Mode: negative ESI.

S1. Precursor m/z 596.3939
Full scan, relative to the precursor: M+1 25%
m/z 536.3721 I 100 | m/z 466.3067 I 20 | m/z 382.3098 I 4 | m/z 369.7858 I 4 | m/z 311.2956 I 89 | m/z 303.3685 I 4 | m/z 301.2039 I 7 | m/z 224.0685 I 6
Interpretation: lysophosphatidylcholine; LPC 20:0; C28H58NO7P; [M+HCOO]-. The spectrum gives chain length, not branching or attachment site. It comes off at 3.9 min. CE 25.

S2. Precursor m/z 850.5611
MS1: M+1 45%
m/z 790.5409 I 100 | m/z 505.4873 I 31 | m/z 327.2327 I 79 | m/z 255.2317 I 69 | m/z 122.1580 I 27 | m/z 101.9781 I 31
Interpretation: Lipid: PC 16:0_22:6 (C46H80NO8P, [M+HCOO]-). It comes off at 4.0 min. CE 25.

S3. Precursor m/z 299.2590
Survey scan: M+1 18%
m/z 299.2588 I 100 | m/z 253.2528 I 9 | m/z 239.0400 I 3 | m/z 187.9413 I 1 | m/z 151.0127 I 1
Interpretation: Composition C18H35O3-; not identified further. Likely class: Fatty Acyls. It comes off at 4.0 min. CE 25.

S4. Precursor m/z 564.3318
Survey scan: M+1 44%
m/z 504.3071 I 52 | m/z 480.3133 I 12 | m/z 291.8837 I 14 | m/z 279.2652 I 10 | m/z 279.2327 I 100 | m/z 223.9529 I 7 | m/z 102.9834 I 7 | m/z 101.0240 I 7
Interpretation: Fragments: 279.2327 C18H31O2-, 101.0240 C4H5O3-. LPC 18:2, C26H50NO7P, [M+HCOO]-; lysophosphatidylcholine by its class-specific fragments. Double-bond position and branching are not determined. It comes off at 4.2 min. CE 25.

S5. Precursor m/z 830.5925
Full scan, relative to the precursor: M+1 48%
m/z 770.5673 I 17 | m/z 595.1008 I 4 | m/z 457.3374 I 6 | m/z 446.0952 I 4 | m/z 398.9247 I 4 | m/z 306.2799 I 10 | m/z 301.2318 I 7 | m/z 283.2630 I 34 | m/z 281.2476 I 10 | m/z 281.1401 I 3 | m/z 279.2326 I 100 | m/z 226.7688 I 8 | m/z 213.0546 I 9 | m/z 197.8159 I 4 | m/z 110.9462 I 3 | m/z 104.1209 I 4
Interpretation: Fragments are those of a phosphatidylcholine. Mass fits PC 18:0_18:2, C44H84NO8P, as [M+HCOO]-. Double-bond positions are not determined. It comes off at 4.6 min. CE 25.

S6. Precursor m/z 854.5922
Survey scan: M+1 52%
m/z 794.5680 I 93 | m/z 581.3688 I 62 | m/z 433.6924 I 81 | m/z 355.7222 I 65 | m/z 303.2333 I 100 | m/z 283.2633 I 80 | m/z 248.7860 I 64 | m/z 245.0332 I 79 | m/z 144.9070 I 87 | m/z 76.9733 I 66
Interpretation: Peaks explained: 794.5680 C45H81NO8P-, 303.2333 C20H31O2-, 283.2633 C18H35O2-. PC 18:0_20:4, C46H84NO8P, [M+HCOO]-; phosphatidylcholine by its class-specific fragments. It comes off at 4.8 min. CE 25.

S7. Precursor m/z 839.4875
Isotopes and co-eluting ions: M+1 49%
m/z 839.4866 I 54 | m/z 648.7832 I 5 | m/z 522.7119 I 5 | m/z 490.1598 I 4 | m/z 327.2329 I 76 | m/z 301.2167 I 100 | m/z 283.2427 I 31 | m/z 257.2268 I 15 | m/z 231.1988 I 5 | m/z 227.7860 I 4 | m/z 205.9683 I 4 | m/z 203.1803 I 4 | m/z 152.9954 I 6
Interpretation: phosphatidylglycerol (or its isomer BMP); PG 20:5_22:6; C48H73O10P; [M-H]-. Chain lengths come from the fragments; sn-positions and double-bond positions are open. It comes off at 5.0 min. CE 25.

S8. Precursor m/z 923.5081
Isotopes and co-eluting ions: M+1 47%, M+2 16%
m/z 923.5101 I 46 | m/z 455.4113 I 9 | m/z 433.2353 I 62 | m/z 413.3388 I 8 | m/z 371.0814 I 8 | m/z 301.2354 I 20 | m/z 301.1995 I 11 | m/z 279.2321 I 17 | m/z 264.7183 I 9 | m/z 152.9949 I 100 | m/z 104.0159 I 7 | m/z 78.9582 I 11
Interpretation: [M-H]- of C45H82O15P2: DLCL 36:4, CCCCCC=CC=CCCCCCCCCC(=O)OCC(O)COP(=O)(O)OCC(O)COP(=O)(O)OCC(O)COC(=O)CCCCCCCCC=CC=CCCCCC, or an isomer much like it. Likely class: Glycerophospholipids. It comes off at 5.2 min. CE 25.
Structure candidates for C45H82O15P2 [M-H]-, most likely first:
DLCL 36:4, CCCCCC=CC=CCCCCCCCCC(=O)OCC(O)COP(=O)(O)OCC(O)COP(=O)(O)OCC(O)COC(=O)CCCCCCCCC=CC=CCCCCC, p=0.40
other, p=0.60

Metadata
Organism: Mus musculus
Instrument: Thermo Q Exactive Plus Orbitrap
Run details: genotype: wild type; method: negative mode, reversed phase C18; treatment: 24 h fasting then N-acetylcysteine; material: liver; time: 3 h NAC; chromatography: Reversed phase; ACQUITY UPLC CSH C18 (100 x 2.1mm,1.7um)
Project: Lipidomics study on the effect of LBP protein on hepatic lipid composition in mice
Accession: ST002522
